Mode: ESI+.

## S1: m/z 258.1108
258.1089 : 100.0 (C8H21NO6P+ (precursor)); 217.0671 : 1.6; 184.0730 : 9.1 (C5H15NO4P+ loss of C3H6O2); 176.0638 : 1.8; 176.0080 : 10.6; 166.0626 : 5.3 (C5H13NO3P+ loss of C3H8O3); 124.9985 : 20.6; 104.1070 : 42.5 (C5H14NO+); 98.9841 : 2.5 (H4O4P+); 86.0970 : 7.3 (C5H12N+); 71.0737 : 1.5; 60.0827 : 2.3
ID: Putatively Glycero-3-phosphocholine (C8H20NO6P, [M+H]+): C[N+](C)(C)CCOP(=O)([O-])OCC(O)CO. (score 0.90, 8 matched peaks). Retention 22 s.

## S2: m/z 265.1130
265.1115 : 48.4 (C12H17N4OS+ (precursor)); 166.9501 : 55.5; 144.0475 : 39.6 (C6H10NOS+); 122.0708 : 100.0 (C6H8N3+); 114.8928 : 9.7; 112.8957 : 5.6; 81.0456 : 6.3 (C4H5N2+)
ID: Ion formula C12H17N4OS+; adduct and structure open. Retention 23 s.

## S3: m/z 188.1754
188.1756 : 100.0 (C9H22N3O+ (precursor)); 171.1483 : 36.8 (C9H19N2O+ loss of NH3); 171.0992 : 2.4; 170.1670 : 1.2; 156.1008 : 1.4; 153.0906 : 1.6; 146.0600 : 1.2; 128.1054 : 1.2; 125.0952 : 1.6; 118.0683 : 1.3; 117.1008 : 5.7; 114.0909 : 3.1 (C6H12NO+ loss of C3H10N2); 112.1119 : 1.7 (C7H14N+ loss of C2H8N2O); 100.0760 : 32.3 (C5H10NO+ from *CCCNC(C)=O); 84.0828 : 1.7; 72.0824 : 36.8; 72.0449 : 4.8 (C3H6NO+)
ID: [M+H]+ of N1-Acetylspermidine (C9H21N3O); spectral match. CC(=O)NCCCNCCCCN. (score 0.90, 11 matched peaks). Retention 28 s.

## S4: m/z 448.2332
448.2330 : 17.5 (C24H34NO7+ (precursor)); 431.2068 : 58.8 (C24H31O7+ loss of NH3); 297.1339 : 100.0 (C15H21O6+); 279.1224 : 20.8 (C15H19O5+); 151.0753 : 3.2; 133.0648 : 83.4 (C9H9O+)
ID: Likely formula C24H30O7 ([M+NH4]+, ion C24H34NO7+). Retention 39 s.

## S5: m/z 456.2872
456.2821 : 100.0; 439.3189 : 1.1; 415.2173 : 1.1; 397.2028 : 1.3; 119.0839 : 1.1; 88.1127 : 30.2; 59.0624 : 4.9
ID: No annotation. Retention 52 s.

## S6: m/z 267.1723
267.1717 : 63.5 (C12H28O4P+ (precursor)); 225.1347 : 3.2; 211.1083 : 26.4 (C8H20O4P+ from *OP(=O)(OCCCC)OCCCC); 155.0458 : 30.9 (C4H12O4P+); 98.9846 : 100.0 (H4O4P+); 80.9745 : 5.6 (H2O3P+)
ID: Best structure, with high confidence: Tributyl phosphate, CCCCOP(=O)(OCCCC)OCCCC (C12H27O4P, [M+H]+). Retention 67 s.
Candidates for C12H27O4P [M+H]+, with the chance of each: Tributyl phosphate, CCCCOP(=O)(OCCCC)OCCCC (92%); other (8%)

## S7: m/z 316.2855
316.2882 : 47.8; 299.2579 : 60.9 (C18H35O3+ loss of NH3); 299.2072 : 34.8; 298.2682 : 18.3; 281.2457 : 100.0 (C18H33O2+ loss of H2O + NH3); 270.2260 : 14.2; 263.2374 : 27.6 (C18H31O+ loss of 2 H2O + NH3); 257.2476 : 10.1 (C16H33O2+ loss of C2H5NO); 256.9627 : 10.4; 245.2245 : 20.3; 235.2462 : 10.6; 212.2361 : 25.5 (C14H30N+); 207.1723 : 8.6; 151.1438 : 7.8; 147.1156 : 8.6; 97.1011 : 8.7 (C7H13+); 95.0864 : 10.5 (C7H11+); 81.0688 : 8.6 (C6H9+)
ID: Ion formula C18H38NO3+; adduct and structure open. Class: Fatty Acyls. Retention 72 s.

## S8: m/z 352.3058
352.3077 : 27.7 (C18H42NO5+ (precursor)); 335.2786 : 100.0 (C18H39O5+ loss of NH3); 335.1891 : 3.1; 195.1214 : 26.5 (C8H19O5+); 133.0858 : 6.4; 89.0603 : 7.1; 74.0976 : 6.6
ID: Likely formula C18H38O5 ([M+NH4]+, ion C18H42NO5+). Class: Organooxygen compounds. Retention 74 s.
Candidates for C18H38O5 [M+NH4]+, with the chance of each: 2-[2-[2-(2-decoxyethoxy)ethoxy]ethoxy]ethanol, CCCCCCCCCCOCCOCCOCCOCCO (49%); 2-[2-[2-[2-(8-methylnonoxy)ethoxy]ethoxy]ethoxy]ethanol, CC(C)CCCCCCCOCCOCCOCCOCCO (4%); other (47%)

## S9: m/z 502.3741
502.3733 : 100.0 (C27H52NO7+ (precursor)); 485.3459 : 55.8 (C27H49O7+ loss of NH3); 361.2743 : 7.6; 359.2083 : 16.7 (C18H31O7+); 335.2562 : 2.1; 291.2344 : 8.2; 247.2038 : 2.9 (C17H27O+); 209.1185 : 1.8; 177.1128 : 3.3; 165.0899 : 2.7 (C10H13O2+); 133.0851 : 4.4; 121.0651 : 2.5 (C8H9O+); 89.0598 : 2.0
ID: Likely formula C27H48O7 ([M+NH4]+, ion C27H52NO7+). Retention 85 s.
Candidates for C27H48O7 [M+NH4]+, with the chance of each: CCCCCCC(C)(C)c1ccc(OCCOCCOCCOCCOCCOCCO)cc1 (13%); CCCCCCCCCc1ccc(OCCOCCOCCOCCOCCOCCO)cc1 (12%); other (75%)

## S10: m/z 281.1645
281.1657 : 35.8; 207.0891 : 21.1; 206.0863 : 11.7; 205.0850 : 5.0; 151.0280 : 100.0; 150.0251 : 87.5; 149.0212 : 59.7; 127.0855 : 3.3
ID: Unknown. Retention 87 s.

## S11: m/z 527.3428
527.3436 : 100.0 (C30H47N4O2S+ (precursor)); 525.6581 : 2.2; 510.3038 : 1.1; 426.1723 : 2.0; 423.1866 : 1.0; 406.2773 : 26.7 (C24H40NO2S+); 219.1737 : 1.7 (C15H23O+); 126.0367 : 2.7 (C6H8NS+); 122.0706 : 24.7 (C6H8N3+)
ID: Likely formula C30H47N4O2S ([M]+, ion C30H47N4O2S+). Class: Diazines. Retention 88 s.
Candidates for C30H47N4O2S [M]+, with the chance of each: CCCCCC=CCC=CCCCCCCCC(=O)OCCc1sc[n+](Cc2cnc(C)nc2N)c1C (in silico) (13%); CCCCCC=CCC=CCCCCCCCC(=O)Nc1nc(C)ncc1C[n+]1csc(CCO)c1C (in silico) (6%); other (81%)

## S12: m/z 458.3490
458.3468 : 100.0 (C25H48NO6+ (precursor)); 441.3211 : 82.1 (C25H45O6+ loss of NH3); 315.1790 : 51.5 (C16H27O6+); 291.2321 : 6.7; 247.2053 : 5.7 (C17H27O+); 209.1156 : 3.9; 165.0903 : 7.4 (C10H13O2+); 133.0851 : 5.3; 121.0644 : 6.2 (C8H9O+); 89.0602 : 3.5
ID: Likely formula C25H44O6 ([M+NH4]+, ion C25H48NO6+). Retention 90 s.
Candidates for C25H44O6 [M+NH4]+, with the chance of each: CCCCCCC(C)(C)c1ccc(OCCOCCOCCOCCOCCO)cc1 (50%); CCCCCCCCCc1ccc(OCCOCCOCCOCCOCCO)cc1 (6%); CCC(C)CCC(CC)c1ccc(OCCOCCOCCOCCOCCO)cc1 (4%); CCCCCC(C)(CC)c1ccc(OCCOCCOCCOCCOCCO)cc1 (4%); other (36%)

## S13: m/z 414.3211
414.3219 : 69.7 (C23H44NO5+ (precursor)); 397.2942 : 100.0 (C23H41O5+ loss of NH3); 291.2346 : 6.3; 271.1531 : 82.3 (C14H23O5+); 209.1164 : 5.9 (C12H17O3+); 165.0910 : 10.1 (C10H13O2+); 133.0832 : 6.1; 121.0642 : 9.1 (C8H9O+); 89.0606 : 4.8
ID: Ion formula C23H44NO5+; adduct and structure open. Retention 92 s.

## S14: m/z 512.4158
512.4173 : 100.0 (C26H58NO8+ (precursor)); 495.3892 : 14.6 (C26H55O8+ loss of NH3); 327.2015 : 41.6 (C14H31O8+); 283.1762 : 1.4; 239.1492 : 1.5; 221.1372 : 1.7 (C10H21O5+); 177.1111 : 5.1 (C8H17O4+); 133.0853 : 9.8 (C6H13O3+); 89.0603 : 4.4 (C4H9O2+)
ID: Likely formula C26H54O8 ([M+NH4]+, ion C26H58NO8+). Retention 99 s.
Candidates for C26H54O8 [M+NH4]+, with the chance of each: Dodecylheptaglycol, CCCCCCCCCCCCOCCOCCOCCOCCOCCOCCOCCO (18%); CCCCCCCCCCC(C)OCCOCCOCCOCCOCCOCCOCCO (in silico) (7%); CCCCCCCC(CCCC)OCCOCCOCCOCCOCCOCCOCCO (6%); other (69%)

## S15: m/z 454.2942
454.2917 : 100.0 (C21H45NO7P+ (precursor)); 437.3521 : 1.6; 436.3125 : 2.5; 436.2861 : 20.0; 419.3246 : 3.1; 413.2640 : 9.7 (C19H42O7P+ loss of C2H3N); 401.3123 : 2.9; 393.2408 : 5.9 (C19H38O6P+ loss of C2H7NO); 313.2743 : 52.1 (C19H37O3+); 293.1784 : 2.7; 282.2857 : 3.7; 155.0073 : 1.7
ID: Lipid: LPE 16:0 (C21H44NO7P, [M+H]+). Retention 100 s.

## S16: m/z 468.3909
468.3907 : 100.0 (C24H54NO7+ (precursor)); 451.3644 : 29.8 (C24H51O7+ loss of NH3); 283.1755 : 61.5 (C12H27O7+); 177.1115 : 6.3; 133.0855 : 12.3; 89.0600 : 7.2
ID: Likely formula C24H50O7 ([M+NH4]+, ion C24H54NO7+). Retention 101 s.
Candidates for C24H50O7 [M+NH4]+, with the chance of each: Hexaethylene glycol monododecyl ether, CCCCCCCCCCCCOCCOCCOCCOCCOCCOCCO (45%); CCCCCCCCCCC(C)OCCOCCOCCOCCOCCOCCO (in silico) (4%); CCCCCCCC(CCCC)OCCOCCOCCOCCOCCOCCO (3%); other (48%)

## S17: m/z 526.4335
526.4318 : 100.0 (C27H60NO8+ (precursor)); 509.4039 : 10.0 (C27H57O8+ loss of NH3); 327.2011 : 44.8 (C14H31O8+); 283.1742 : 1.6; 221.1382 : 1.6; 177.1112 : 5.1; 133.0850 : 9.7; 89.0598 : 4.6
ID: Likely formula C27H56O8 ([M+NH4]+, ion C27H60NO8+). Retention 119 s.

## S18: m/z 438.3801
438.3795 : 92.7 (C23H52NO6+ (precursor)); 421.3528 : 54.1 (C23H49O6+ loss of NH3); 239.1490 : 100.0 (C10H23O6+); 195.1229 : 3.7; 177.1110 : 6.6; 133.0853 : 22.9; 89.0608 : 13.4
ID: Likely formula C23H48O6 ([M+NH4]+, ion C23H52NO6+). Class: Organooxygen compounds. Retention 128 s.
Candidates for C23H48O6 [M+NH4]+, with the chance of each: 2-[2-[2-[2-(2-tridecoxyethoxy)ethoxy]ethoxy]ethoxy]ethanol, CCCCCCCCCCCCCOCCOCCOCCOCCOCCO (20%); CCCCCCCCCCCC(C)OCCOCCOCCOCCOCCO (in silico) (8%); CC(C)CC(C)CCCC(C)CCOCCOCCOCCOCCOCCO (3%); other (69%)

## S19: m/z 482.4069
482.4049 : 100.0 (C25H56NO7+ (precursor)); 465.3786 : 28.4 (C25H53O7+ loss of NH3); 283.1749 : 51.3 (C12H27O7+); 239.1500 : 1.9; 195.1220 : 1.6; 177.1109 : 6.7; 133.0853 : 10.0; 89.0595 : 6.8
ID: Likely formula C25H52O7 ([M+NH4]+, ion C25H56NO7+). Retention 128 s.
Candidates for C25H52O7 [M+NH4]+, with the chance of each: CCCCCCCCCCCCCOCCOCCOCCOCCOCCOCCO (22%); CCCCCCCCCCCC(C)OCCOCCOCCOCCOCCOCCO (in silico) (10%); other (68%)

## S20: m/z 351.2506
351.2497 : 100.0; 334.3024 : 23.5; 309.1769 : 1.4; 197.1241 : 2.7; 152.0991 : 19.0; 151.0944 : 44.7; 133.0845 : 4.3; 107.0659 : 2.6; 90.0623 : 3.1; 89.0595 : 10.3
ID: No annotation. Retention 130 s.

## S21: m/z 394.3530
394.3527 : 65.1 (C21H48NO5+ (precursor)); 377.3263 : 88.8 (C21H45O5+ loss of NH3); 195.1223 : 100.0 (C8H19O5+); 177.1119 : 5.3; 151.0961 : 3.6; 133.0856 : 17.3; 89.0603 : 14.2
ID: Likely formula C21H44O5 ([M+NH4]+, ion C21H48NO5+). Retention 134 s.
Candidates for C21H44O5 [M+NH4]+, with the chance of each: 2-[2-[2-(2-tridecoxyethoxy)ethoxy]ethoxy]ethanol, CCCCCCCCCCCCCOCCOCCOCCOCCO (26%); 2-[2-[2-[2-(11-methyldodecoxy)ethoxy]ethoxy]ethoxy]ethanol, CC(C)CCCCCCCCCCOCCOCCOCCOCCO (3%); other (71%)

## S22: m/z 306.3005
306.2994 : 76.5 (C17H40NO3+ (precursor)); 289.3030 : 3.8; 289.2732 : 92.8 (C17H37O3+ loss of NH3); 289.1988 : 4.5; 288.1998 : 3.8; 253.1487 : 4.2; 107.0698 : 100.0 (C4H11O3+); 89.0591 : 33.1; 88.1090 : 3.3
ID: Likely formula C17H36O3 ([M+NH4]+, ion C17H40NO3+). Retention 141 s.
Candidates for C17H36O3 [M+NH4]+, with the chance of each: 2-(2-tridecoxyethoxy)ethanol, CCCCCCCCCCCCCOCCOCCO (44%); 2-[2-(11-methyldodecoxy)ethoxy]ethanol, CC(C)CCCCCCCCCCOCCOCCO (3%); other (53%)

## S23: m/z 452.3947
452.3963 : 100.0 (C24H54NO6+ (precursor)); 435.3690 : 48.8 (C24H51O6+ loss of NH3); 239.1486 : 89.7 (C10H23O6+); 195.1198 : 3.3; 177.1106 : 5.0; 133.0845 : 19.0; 89.0593 : 11.0
ID: Likely formula C24H50O6 ([M+NH4]+, ion C24H54NO6+). Retention 152 s.
Candidates for C24H50O6 [M+NH4]+, with the chance of each: CCCCCCCCCCCCCCOCCOCCOCCOCCOCCO (43%); CCCCCCCCCCCCC(C)OCCOCCOCCOCCOCCO (in silico) (5%); other (52%)

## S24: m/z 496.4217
496.4212 : 100.0 (C26H58NO7+ (precursor)); 479.3925 : 25.4 (C26H55O7+ loss of NH3); 283.1749 : 51.8 (C12H27O7+); 195.1214 : 1.6; 177.1105 : 6.2; 133.0858 : 9.9; 89.0602 : 6.1
ID: Likely formula C26H54O7 ([M+NH4]+, ion C26H58NO7+). Retention 152 s.
Candidates for C26H54O7 [M+NH4]+, with the chance of each: 3,6,9,12,15,18-Hexaoxadotriacontan-1-ol, CCCCCCCCCCCCCCOCCOCCOCCOCCOCCOCCO (30%); CCCCCCCCCCCCC(C)OCCOCCOCCOCCOCCOCCO (in silico) (7%); other (63%)

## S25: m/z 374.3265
374.3276 : 30.6 (C21H44NO4+ (precursor)); 357.3008 : 100.0 (C21H41O4+ loss of NH3); 339.2904 : 83.9 (C21H39O3+ loss of H2O + NH3); 283.2635 : 9.1 (C18H35O2+ loss of C3H9NO2); 265.2526 : 61.5 (C18H33O+); 247.2419 : 26.0 (C18H31+); 149.1313 : 4.1; 135.1160 : 7.6 (C10H15+); 121.1014 : 6.3 (C9H13+); 95.0858 : 3.6
ID: [M+NH4]+ of MG 18:1, C21H40O4. Retention 172 s.

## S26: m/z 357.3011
357.3015 : 100.0 (C21H41O4+ (precursor)); 340.3474 : 4.5; 339.2896 : 62.8 (C21H39O3+ loss of H2O); 321.2878 : 5.8; 283.2593 : 19.1; 265.2529 : 58.4 (C18H33O+ loss of C3H8O3); 256.1816 : 5.2; 247.2411 : 37.1 (C18H31+); 165.1628 : 5.2 (C12H21+); 151.1482 : 7.0 (C11H19+); 137.1348 : 13.5; 135.1141 : 12.7; 121.0990 : 7.6; 111.0852 : 5.1; 95.0852 : 10.3 (C7H11+); 83.0874 : 4.8; 81.0706 : 5.5 (C6H9+); 69.0685 : 5.1
ID: Likely formula C21H40O4 ([M+H]+, ion C21H41O4+). Retention 179 s.

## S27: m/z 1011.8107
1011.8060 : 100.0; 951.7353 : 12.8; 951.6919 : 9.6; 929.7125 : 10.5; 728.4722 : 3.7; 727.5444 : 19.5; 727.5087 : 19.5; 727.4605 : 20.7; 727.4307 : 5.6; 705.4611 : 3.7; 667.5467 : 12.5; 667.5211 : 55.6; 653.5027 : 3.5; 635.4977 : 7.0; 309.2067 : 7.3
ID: Unassigned. Retention 196 s.

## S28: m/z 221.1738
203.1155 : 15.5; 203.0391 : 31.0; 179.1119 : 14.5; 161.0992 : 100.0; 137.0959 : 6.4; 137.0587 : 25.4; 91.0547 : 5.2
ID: No confident match or formula. Retention 197 s.

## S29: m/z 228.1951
228.1950 : 100.0 (C13H26NO2+ (precursor)); 211.1677 : 19.7 (C13H23O2+ loss of NH3); 193.1571 : 24.6; 175.1484 : 34.3 (C13H19+ loss of 2 H2O + NH3); 151.1460 : 5.3; 147.1170 : 5.9 (C11H15+ loss of C2H11NO2); 137.0945 : 2.9; 135.1133 : 2.8; 133.1008 : 7.0 (C10H13+ loss of C3H13NO2); 119.0854 : 4.7 (C9H11+); 109.1017 : 10.3 (C8H13+); 95.0849 : 18.8 (C7H11+); 93.0697 : 3.2 (C7H9+); 83.0863 : 5.2 (C6H11+); 81.0710 : 8.5; 69.0716 : 2.9; 67.0554 : 8.7; 55.0568 : 6.5
ID: Ion formula C13H26NO2+; adduct and structure open. Retention 197 s.

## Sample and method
Source: Homo sapiens
Study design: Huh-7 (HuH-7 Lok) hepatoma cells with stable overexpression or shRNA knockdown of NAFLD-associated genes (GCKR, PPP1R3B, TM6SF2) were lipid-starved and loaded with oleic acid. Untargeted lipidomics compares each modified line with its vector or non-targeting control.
Material: cultured hepatoma cells
Time: 24 h
Genotype: non-targeting shRNA control
Method: positive mode QTOF lipidomics
Treatment: oleic acid 200 uM
Strain: HuH-7 Lok
Medium: delipidated serum DMEM
Title: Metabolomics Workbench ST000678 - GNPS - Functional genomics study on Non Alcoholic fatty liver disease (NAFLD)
